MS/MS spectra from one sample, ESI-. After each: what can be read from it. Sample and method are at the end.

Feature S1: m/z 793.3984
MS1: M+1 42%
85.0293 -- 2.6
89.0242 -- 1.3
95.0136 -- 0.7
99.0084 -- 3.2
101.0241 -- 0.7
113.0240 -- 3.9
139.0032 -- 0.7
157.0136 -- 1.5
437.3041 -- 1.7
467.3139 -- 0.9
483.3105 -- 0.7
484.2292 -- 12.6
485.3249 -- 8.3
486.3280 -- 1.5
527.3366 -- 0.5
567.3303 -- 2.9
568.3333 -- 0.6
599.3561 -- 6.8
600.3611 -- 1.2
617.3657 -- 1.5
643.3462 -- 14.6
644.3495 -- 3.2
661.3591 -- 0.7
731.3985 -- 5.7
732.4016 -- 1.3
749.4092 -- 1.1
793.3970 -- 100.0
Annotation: C41H61O15-; most likely C41H62O15 as [M-H]-. No structure assigned. Estimated probability 0.99. It comes off at 247 s. CE 30.
Peak formulas, by exact mass: 85.0293 = C4H5O2- | 89.0242 = C3H5O3- | 95.0136 = C5H3O2- | 99.0084 = C4H3O3- | 101.0241 = C4H5O3- | 113.0240 = C5H5O3- | 157.0136 = C6H5O5- | 437.3041 = C29H41O3- | 467.3139 = C30H43O4- | 483.3105 = C30H43O5- | 484.2292 = C24H36O10-• | 485.3249 = C30H45O5- | 567.3303 = C34H47O7- | 599.3561 = C35H51O8- | 617.3657 = C35H53O9- | 643.3462 = C36H51O10- | 731.3985 = C40H59O12- (CH2O3 lost) | 749.4092 = C40H61O13- (CO2 lost) | 793.3970 = precursor

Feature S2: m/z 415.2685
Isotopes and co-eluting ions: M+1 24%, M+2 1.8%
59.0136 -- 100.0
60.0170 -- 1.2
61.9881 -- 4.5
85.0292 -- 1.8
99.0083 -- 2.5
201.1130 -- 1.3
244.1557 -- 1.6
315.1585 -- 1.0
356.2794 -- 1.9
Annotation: The ion is best explained as C22H39O7-. It comes off at 247 s. CE 30.
Peak formulas, by exact mass: 59.0136 = C2H3O2-

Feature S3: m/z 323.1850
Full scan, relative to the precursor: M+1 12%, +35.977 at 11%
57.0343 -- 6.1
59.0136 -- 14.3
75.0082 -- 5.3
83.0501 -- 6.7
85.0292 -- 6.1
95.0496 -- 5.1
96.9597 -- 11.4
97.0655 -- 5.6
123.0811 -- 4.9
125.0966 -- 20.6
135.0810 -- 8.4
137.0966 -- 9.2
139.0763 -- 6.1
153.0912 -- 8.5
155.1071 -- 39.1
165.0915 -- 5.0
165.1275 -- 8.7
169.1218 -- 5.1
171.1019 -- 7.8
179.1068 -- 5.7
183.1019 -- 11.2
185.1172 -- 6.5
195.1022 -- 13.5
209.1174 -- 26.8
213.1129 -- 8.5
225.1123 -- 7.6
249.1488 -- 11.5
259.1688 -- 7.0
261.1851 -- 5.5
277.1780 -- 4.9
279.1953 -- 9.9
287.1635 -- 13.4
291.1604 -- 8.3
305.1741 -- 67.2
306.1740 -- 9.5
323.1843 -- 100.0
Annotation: Ion formula C18H27O5-; adduct and structure open. Estimated probability 1.00. It comes off at 247 s. CE 30.
Peak formulas, by exact mass: 57.0343 = C3H5O- | 59.0136 = C2H3O2- | 75.0082 = C2H3O3- | 83.0501 = C5H7O- | 85.0292 = C4H5O2- | 95.0496 = C6H7O- | 97.0655 = C6H9O- | 123.0811 = C8H11O- | 125.0966 = C8H13O- | 135.0810 = C9H11O- | 137.0966 = C9H13O- | 139.0763 = C8H11O2- | 153.0912 = C9H13O2- | 155.1071 = C9H15O2- | 165.0915 = C10H13O2- | 165.1275 = C11H17O- | 169.1218 = C10H17O2- | 171.1019 = C9H15O3- | 179.1068 = C11H15O2- | 183.1019 = C10H15O3- | 185.1172 = C10H17O3- | 195.1022 = C11H15O3- | 209.1174 = C12H17O3- | 213.1129 = C11H17O4- | 225.1123 = C12H17O4- (C6H10O lost) | 249.1488 = C15H21O3- (C3H6O2 lost) | 259.1688 = C17H23O2- (CH2O2 + H2O lost) | 261.1851 = C17H25O2- (CH2O3 lost) | 279.1953 = C17H27O3- (CO2 lost) | 287.1635 = C18H23O3- (2 H2O lost) | 305.1741 = C18H25O4- (H2O lost) | 323.1843 = precursor

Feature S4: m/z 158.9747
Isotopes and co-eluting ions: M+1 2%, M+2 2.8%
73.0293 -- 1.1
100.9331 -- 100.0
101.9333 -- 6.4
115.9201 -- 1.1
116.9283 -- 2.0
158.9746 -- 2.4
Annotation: No annotation. It comes off at 248 s. CE 30.

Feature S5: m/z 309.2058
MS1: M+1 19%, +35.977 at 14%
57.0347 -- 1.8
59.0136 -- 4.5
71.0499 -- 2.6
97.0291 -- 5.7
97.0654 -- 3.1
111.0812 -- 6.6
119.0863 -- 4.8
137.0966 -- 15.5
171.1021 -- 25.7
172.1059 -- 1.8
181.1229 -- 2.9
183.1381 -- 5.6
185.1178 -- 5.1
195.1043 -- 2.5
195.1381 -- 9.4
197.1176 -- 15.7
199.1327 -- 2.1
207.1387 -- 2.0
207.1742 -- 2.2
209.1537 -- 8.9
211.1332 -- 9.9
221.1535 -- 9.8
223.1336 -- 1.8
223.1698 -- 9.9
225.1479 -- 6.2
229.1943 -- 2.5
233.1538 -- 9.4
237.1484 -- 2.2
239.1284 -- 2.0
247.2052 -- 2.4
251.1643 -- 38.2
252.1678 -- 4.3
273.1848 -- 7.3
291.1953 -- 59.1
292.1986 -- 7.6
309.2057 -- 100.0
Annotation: Ion formula C18H29O4-; adduct and structure open. Estimated probability 1.00. It comes off at 248 s. CE 30.
Peak formulas, by exact mass: 59.0136 = C2H3O2- | 71.0499 = C4H7O- | 97.0291 = C5H5O2- | 97.0654 = C6H9O- | 111.0812 = C7H11O- | 119.0863 = C9H11- | 137.0966 = C9H13O- | 171.1021 = C9H15O3- | 181.1229 = C11H17O2- | 183.1381 = C11H19O2- | 185.1178 = C10H17O3- | 195.1381 = C12H19O2- | 197.1176 = C11H17O3- | 209.1537 = C13H21O2- | 211.1332 = C12H19O3- (C6H10O lost) | 221.1535 = C14H21O2- (C4H8O2 lost) | 223.1698 = C14H23O2- (C4H6O2 lost) | 225.1479 = C13H21O3- (C5H8O lost) | 229.1943 = C17H25- (CH4O4 lost) | 233.1538 = C15H21O2- (C3H8O2 lost) | 247.2052 = C17H27O- (CH2O3 lost) | 251.1643 = C15H23O3- (C3H6O lost) | 273.1848 = C18H25O2- (2 H2O lost) | 291.1953 = C18H27O3- (H2O lost) | 309.2057 = precursor

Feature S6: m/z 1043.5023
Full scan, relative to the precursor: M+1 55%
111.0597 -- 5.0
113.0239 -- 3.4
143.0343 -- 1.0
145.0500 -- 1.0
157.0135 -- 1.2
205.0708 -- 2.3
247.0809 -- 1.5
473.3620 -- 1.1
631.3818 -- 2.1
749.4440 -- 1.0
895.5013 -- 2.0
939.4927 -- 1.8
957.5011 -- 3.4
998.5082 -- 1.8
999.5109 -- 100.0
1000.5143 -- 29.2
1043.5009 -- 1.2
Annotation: C51H79O22-; most likely C51H80O22 as [M-H]-. No structure assigned. Class: Prenol lipids. Estimated probability 0.99. It comes off at 249 s. CE 30.
Peak formulas, by exact mass: 999.5109 = C50H79O20- (CO2 lost) | 1043.5009 = precursor

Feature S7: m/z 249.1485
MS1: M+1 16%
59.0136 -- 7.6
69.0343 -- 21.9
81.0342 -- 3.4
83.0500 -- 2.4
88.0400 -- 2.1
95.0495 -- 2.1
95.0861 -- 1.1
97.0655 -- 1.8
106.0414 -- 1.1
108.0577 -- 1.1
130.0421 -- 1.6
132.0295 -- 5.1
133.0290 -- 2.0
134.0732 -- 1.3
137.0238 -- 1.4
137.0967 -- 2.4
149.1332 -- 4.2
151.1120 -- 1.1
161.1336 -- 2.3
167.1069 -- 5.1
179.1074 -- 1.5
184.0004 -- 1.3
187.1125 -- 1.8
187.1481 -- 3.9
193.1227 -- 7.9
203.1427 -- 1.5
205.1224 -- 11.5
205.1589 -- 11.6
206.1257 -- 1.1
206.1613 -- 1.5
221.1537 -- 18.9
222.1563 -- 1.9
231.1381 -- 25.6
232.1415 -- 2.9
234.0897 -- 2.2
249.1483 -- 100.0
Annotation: Ion formula C15H21O3-; adduct and structure open. Class: Fatty Acyls. Estimated probability 1.00. It comes off at 249 s. CE 30.
Peak formulas, by exact mass: 59.0136 = C2H3O2- | 69.0343 = C4H5O- | 81.0342 = C5H5O- | 83.0500 = C5H7O- | 95.0495 = C6H7O- | 95.0861 = C7H11- | 97.0655 = C6H9O- | 133.0290 = C8H5O2- | 137.0238 = C7H5O3- | 137.0967 = C9H13O- | 149.1332 = C11H17- | 151.1120 = C10H15O- (C5H6O2 lost) | 161.1336 = C12H17- (C3H4O3 lost) | 167.1069 = C10H15O2- (C5H6O lost) | 179.1074 = C11H15O2- (C4H6O lost) | 187.1125 = C13H15O- (C2H6O2 lost) | 187.1481 = C14H19- (CH2O3 lost) | 193.1227 = C12H17O2- (C3H4O lost) | 203.1427 = C14H19O- (CH2O2 lost) | 205.1224 = C13H17O2- (C2H4O lost) | 205.1589 = C14H21O- (CO2 lost) | 221.1537 = C14H21O2- (CO lost) | 231.1381 = C15H19O2- (H2O lost) | 249.1483 = precursor

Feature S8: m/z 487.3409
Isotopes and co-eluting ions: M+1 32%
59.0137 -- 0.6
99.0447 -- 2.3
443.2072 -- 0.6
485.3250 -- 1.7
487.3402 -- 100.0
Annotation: Ion formula C30H47O5-; adduct and structure open. Estimated probability 0.96. It comes off at 249 s. CE 30.
Peak formulas, by exact mass: 59.0137 = C2H3O2- | 99.0447 = C5H7O2- | 487.3402 = precursor

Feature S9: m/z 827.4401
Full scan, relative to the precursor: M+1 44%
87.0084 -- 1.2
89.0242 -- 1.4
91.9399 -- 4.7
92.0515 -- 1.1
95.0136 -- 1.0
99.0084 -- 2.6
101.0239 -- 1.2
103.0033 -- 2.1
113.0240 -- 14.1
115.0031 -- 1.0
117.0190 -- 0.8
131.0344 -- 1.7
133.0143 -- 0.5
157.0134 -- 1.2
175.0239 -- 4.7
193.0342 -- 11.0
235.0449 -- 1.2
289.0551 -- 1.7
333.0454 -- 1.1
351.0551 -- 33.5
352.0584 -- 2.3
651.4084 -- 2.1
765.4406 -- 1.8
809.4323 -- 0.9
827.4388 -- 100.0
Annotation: C42H67O16-; most likely C42H68O16 as [M-H]-. No structure assigned. Estimated probability 0.92. It comes off at 249 s. CE 30.
Peak formulas, by exact mass: 89.0242 = C3H5O3- | 99.0084 = C4H3O3- | 103.0033 = C3H3O4- | 113.0240 = C5H5O3- | 131.0344 = C5H7O4- | 175.0239 = C6H7O6- | 193.0342 = C6H9O7- | 289.0551 = C11H13O9- | 351.0551 = C12H15O12- | 651.4084 = C36H59O10- | 765.4406 = C41H65O13- (CH2O3 lost) | 827.4388 = precursor

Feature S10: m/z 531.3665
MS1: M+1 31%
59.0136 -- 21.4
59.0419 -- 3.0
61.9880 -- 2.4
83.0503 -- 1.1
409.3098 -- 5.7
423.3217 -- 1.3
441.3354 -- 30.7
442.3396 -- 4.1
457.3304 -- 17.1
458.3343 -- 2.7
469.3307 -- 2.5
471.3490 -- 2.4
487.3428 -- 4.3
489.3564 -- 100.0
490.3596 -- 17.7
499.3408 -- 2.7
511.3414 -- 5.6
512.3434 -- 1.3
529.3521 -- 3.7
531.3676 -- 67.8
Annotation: Ion formula C32H51O6-; adduct and structure open. Estimated probability 0.99. It comes off at 249 s. CE 30.
Peak formulas, by exact mass: 59.0136 = C2H3O2- | 409.3098 = C28H41O2- | 441.3354 = C29H45O3- (C3H6O3 lost) | 457.3304 = C29H45O4- (C3H6O2 lost) | 489.3564 = C30H49O5- (C2H2O lost) | 531.3676 = precursor

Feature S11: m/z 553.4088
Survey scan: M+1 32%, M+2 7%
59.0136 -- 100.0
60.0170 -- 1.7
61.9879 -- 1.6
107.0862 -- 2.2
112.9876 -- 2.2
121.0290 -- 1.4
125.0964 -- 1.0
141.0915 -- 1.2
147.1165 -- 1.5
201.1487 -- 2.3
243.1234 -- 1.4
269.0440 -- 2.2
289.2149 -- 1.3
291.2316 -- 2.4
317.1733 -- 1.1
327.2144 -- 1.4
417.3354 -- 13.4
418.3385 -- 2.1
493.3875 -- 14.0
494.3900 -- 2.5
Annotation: Tentative composition C32H57O7-. Estimated probability 0.66. It comes off at 249 s. CE 30.
Peak formulas, by exact mass: 59.0136 = C2H3O2- | 417.3354 = C27H45O3- | 493.3875 = C30H53O5- (C2H4O2 lost)

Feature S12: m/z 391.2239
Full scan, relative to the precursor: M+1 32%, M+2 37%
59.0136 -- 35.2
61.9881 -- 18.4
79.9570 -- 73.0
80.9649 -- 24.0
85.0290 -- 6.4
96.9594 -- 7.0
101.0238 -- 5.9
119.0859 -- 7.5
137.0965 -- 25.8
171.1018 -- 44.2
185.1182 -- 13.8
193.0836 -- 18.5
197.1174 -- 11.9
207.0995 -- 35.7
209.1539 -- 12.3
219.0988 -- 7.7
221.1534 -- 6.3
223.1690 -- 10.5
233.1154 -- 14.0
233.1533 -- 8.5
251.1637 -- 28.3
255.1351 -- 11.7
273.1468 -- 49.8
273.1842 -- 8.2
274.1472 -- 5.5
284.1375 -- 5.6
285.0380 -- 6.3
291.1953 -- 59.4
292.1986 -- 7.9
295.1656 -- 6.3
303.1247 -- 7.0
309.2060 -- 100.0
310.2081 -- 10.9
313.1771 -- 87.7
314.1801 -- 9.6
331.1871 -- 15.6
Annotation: Ion formula C20H36ClO5-; adduct and structure open. This ion alone may not settle the call. Estimated probability 0.96. It comes off at 250 s. CE 30.
Peak formulas, by exact mass: 59.0136 = C2H3O2- | 85.0290 = C4H5O2- | 101.0238 = C4H5O3- | 119.0859 = C9H11- | 137.0965 = C9H13O- | 171.1018 = C9H15O3- | 185.1182 = C10H17O3- | 197.1174 = C11H17O3- | 209.1539 = C13H21O2- | 223.1690 = C14H23O2- | 255.1351 = C11H24ClO4- | 273.1842 = C18H25O2- | 291.1953 = C18H27O3- | 309.2060 = C18H29O4- (C2H7ClO lost) | 313.1771 = C14H30ClO5- (C6H6 lost)

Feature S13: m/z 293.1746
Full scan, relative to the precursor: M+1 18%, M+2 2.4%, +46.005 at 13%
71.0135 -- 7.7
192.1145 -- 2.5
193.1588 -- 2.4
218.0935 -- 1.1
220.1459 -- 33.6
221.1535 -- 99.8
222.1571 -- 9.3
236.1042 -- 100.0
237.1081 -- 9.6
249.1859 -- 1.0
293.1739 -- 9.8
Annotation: No confident match or formula. It comes off at 250 s. CE 30.

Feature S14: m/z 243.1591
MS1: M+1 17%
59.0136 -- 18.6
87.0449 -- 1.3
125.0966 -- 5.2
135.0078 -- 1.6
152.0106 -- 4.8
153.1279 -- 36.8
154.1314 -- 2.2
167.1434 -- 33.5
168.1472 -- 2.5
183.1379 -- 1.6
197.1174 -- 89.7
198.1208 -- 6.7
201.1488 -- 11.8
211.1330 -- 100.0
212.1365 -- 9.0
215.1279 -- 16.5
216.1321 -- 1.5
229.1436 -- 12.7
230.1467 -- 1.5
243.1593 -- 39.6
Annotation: C13H23O4-; most likely C13H24O4 as [M-H]-. No structure assigned. Estimated probability 0.95. It comes off at 251 s. CE 30.
Peak formulas, by exact mass: 59.0136 = C2H3O2- | 125.0966 = C8H13O- | 153.1279 = C10H17O- (C3H6O3 lost) | 167.1434 = C11H19O- (C2H4O3 lost) | 197.1174 = C11H17O3- (C2H6O lost) | 201.1488 = C11H21O3- (C2H2O lost) | 211.1330 = C12H19O3- (CH4O lost) | 215.1279 = C11H19O4- (C2H4 lost) | 229.1436 = C12H21O4- (CH2 lost) | 243.1593 = precursor
Structure candidates for C13H24O4 [M-H]-, most likely first: 0.13 12-methoxy-12-oxododecanoic acid, COC(=O)CCCCCCCCCCC(=O)O | 0.87 none of these

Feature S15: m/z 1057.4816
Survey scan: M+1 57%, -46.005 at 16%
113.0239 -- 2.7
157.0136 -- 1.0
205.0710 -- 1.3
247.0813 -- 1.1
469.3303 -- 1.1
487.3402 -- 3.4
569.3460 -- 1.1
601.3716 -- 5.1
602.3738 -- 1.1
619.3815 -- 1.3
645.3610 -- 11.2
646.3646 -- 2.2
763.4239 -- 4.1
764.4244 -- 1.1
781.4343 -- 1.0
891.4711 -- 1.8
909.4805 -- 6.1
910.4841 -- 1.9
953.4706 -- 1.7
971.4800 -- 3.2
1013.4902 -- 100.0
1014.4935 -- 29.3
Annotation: Ion formula C51H77O23-; adduct and structure open. Estimated probability 0.98. It comes off at 251 s. CE 30.
Peak formulas, by exact mass: 601.3716 = C35H53O8- | 645.3610 = C36H53O10- | 763.4239 = C41H63O13- | 909.4805 = C47H73O17- | 1013.4902 = C50H77O21- (CO2 lost)

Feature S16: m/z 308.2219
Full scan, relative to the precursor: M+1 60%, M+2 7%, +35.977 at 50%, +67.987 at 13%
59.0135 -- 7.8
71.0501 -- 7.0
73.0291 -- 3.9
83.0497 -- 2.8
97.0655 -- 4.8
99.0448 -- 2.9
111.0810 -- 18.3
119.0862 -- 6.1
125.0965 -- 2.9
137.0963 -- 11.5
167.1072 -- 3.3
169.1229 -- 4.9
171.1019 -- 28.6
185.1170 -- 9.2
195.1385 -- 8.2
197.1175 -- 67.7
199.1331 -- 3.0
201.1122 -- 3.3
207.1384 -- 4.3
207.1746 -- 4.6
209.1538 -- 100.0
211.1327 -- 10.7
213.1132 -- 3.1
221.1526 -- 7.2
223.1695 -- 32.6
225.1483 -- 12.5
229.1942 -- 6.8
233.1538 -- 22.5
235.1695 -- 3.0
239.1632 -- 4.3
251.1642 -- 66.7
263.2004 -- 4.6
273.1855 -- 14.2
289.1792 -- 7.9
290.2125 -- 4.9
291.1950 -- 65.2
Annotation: Unassigned. It comes off at 252 s. CE 30.

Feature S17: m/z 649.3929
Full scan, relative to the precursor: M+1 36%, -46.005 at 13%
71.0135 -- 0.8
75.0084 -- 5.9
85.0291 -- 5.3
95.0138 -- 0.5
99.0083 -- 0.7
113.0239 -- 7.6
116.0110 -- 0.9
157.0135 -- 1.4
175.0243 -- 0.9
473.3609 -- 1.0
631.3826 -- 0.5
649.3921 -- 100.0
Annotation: Ion formula C36H57O10-; adduct and structure open. Class: Prenol lipids. Estimated probability 0.98. It comes off at 252 s. CE 30.
Peak formulas, by exact mass: 71.0135 = C3H3O2- | 75.0084 = C2H3O3- | 85.0291 = C4H5O2- | 95.0138 = C5H3O2- | 99.0083 = C4H3O3- | 113.0239 = C5H5O3- | 157.0135 = C6H5O5- | 175.0243 = C6H7O6- | 473.3609 = C30H49O4- | 631.3826 = C36H55O9- (H2O lost) | 649.3921 = precursor

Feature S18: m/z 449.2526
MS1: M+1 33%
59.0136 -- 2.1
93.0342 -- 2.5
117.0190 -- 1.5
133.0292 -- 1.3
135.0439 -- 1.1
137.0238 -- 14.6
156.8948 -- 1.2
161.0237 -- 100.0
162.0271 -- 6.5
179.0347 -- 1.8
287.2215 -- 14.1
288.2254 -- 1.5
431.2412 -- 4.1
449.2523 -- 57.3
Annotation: C25H37O7-; most likely C25H38O7 as [M-H]-. No structure assigned. Class: Cinnamic acids and derivatives. Estimated probability 0.98. It comes off at 253 s. CE 30.
Peak formulas, by exact mass: 137.0238 = C7H5O3- | 161.0237 = C9H5O3- | 287.2215 = C16H31O4- | 431.2412 = C25H35O6- (H2O lost) | 449.2523 = precursor

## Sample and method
Sample origin: Medicago sativa (alfalfa silage)
Acquired on: Thermo Orbitrap Exploris 120
Study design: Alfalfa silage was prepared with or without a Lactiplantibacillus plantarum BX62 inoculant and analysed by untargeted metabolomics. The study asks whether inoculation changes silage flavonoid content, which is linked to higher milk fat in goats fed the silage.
Preparation in this study: Freeze-dried silage extracted with methanol:acetonitrile:water (2:2:1) with internal standards, sonicated. Kinetex C18 UPLC, Orbitrap Exploris 120, positive and negative ESI, data-dependent MS/MS.
Material: alfalfa silage
Method: negative mode
Treatment: no inoculation (water spray control)
Run details: factor: No inoculation
Dataset: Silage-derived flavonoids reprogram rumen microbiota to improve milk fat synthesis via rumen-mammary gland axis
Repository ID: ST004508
